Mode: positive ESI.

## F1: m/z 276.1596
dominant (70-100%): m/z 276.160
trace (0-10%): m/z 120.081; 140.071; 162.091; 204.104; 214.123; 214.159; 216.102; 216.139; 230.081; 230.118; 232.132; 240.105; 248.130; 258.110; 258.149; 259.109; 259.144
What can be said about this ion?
Composition C16H22NO3+; not identified further. Retention time: 2.3 min.
Candidates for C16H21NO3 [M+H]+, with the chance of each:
  Annotine, CC12CC34C5CCCN3CC=CC4(O)C1CC5OC2=O 0.10
  O=C1CC2=C(CCCN3CCC4=CCC(O)CC423)CO1 0.09
  Annotinine, CC1CC23C4CCCN2CC2OC2C13C1CC4OC1=O 0.05
  none of these 0.76
Annotated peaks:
  276.160 precursor
  258.149 C16H20NO2+
  232.132 C14H18NO2+
  230.118 C14H16NO2+
  216.139 C14H18NO+
  216.102 C13H14NO2+
  214.159 C15H20N+
  214.123 C14H16NO+
  162.091 C10H12NO+
  140.071 C7H10NO2+
  120.081 C8H10N+

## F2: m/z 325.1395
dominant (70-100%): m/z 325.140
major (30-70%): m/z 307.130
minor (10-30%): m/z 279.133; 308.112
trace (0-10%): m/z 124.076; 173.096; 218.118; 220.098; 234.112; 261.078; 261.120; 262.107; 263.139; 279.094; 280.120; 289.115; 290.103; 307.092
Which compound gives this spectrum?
Composition C15H21N2O6+; not identified further. Retention time: 2.3 min.
Annotated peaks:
  325.140 precursor
  308.112 C15H18NO6+
  307.130 C15H19N2O5+
  290.103 C15H16NO5+
  263.139 C14H19N2O3+
  262.107 C14H16NO4+
  234.112 C13H16NO3+
  220.098 C12H14NO3+
  218.118 C13H16NO2+
  173.096 C12H13O+
  124.076 C7H10NO+

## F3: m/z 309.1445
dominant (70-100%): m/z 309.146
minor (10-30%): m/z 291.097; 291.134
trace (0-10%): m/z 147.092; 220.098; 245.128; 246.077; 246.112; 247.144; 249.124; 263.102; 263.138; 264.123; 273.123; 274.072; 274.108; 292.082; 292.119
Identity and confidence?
Composition C15H21N2O5+; not identified further. Retention time: 2.3 min.
Annotated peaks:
  309.146 precursor
  292.119 C15H18NO5+
  291.134 C15H19N2O4+
  274.108 C15H16NO4+
  273.123 C15H17N2O3+
  264.123 C14H18NO4+
  249.124 C13H17N2O3+
  247.144 C14H19N2O2+
  246.112 C14H16NO3+
  246.077 C13H12NO4+
  245.128 C14H17N2O2+
  220.098 C12H14NO3+
  147.092 C9H11N2+

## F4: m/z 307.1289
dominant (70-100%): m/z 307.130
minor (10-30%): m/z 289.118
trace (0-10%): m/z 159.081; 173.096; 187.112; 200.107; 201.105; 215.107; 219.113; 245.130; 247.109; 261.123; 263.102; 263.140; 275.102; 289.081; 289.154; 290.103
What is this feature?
Composition C15H19N2O5+; not identified further. Retention time: 2.4 min.
Annotated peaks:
  307.130 precursor
  290.103 C15H16NO5+
  289.118 C15H17N2O4+
  263.102 C13H15N2O4+
  261.123 C14H17N2O3+
  247.109 C13H15N2O3+
  219.113 C12H15N2O2+
  215.107 C14H15O2+
  200.107 C13H14NO+
  187.112 C13H15O+
  173.096 C12H13O+
  159.081 C11H11O+

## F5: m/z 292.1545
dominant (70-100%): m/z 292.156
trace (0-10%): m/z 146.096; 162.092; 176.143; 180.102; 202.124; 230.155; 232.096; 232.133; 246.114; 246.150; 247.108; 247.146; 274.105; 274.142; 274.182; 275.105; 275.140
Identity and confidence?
Composition C16H22NO4+; not identified further. Retention time: 2.4 min.
Annotated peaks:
  292.156 precursor
  246.150 C15H20NO2+
  246.114 C14H16NO3+
  232.133 C14H18NO2+
  232.096 C13H14NO3+
  230.155 C15H20NO+
  202.124 C13H16NO+
  180.102 C10H14NO2+
  176.143 C12H18N+
  162.092 C10H12NO+
  146.096 C10H12N+

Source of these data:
Source given for the study: environmental samples
MS platform: Q Exactive
Study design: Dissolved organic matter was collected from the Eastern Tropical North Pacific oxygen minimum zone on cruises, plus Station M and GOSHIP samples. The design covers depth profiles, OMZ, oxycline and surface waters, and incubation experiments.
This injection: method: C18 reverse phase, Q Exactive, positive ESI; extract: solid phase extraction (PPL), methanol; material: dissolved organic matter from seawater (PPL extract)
Dataset: Lab ETNP 2017 and 2018
Keywords: DOM, marine metabolomes
Accession: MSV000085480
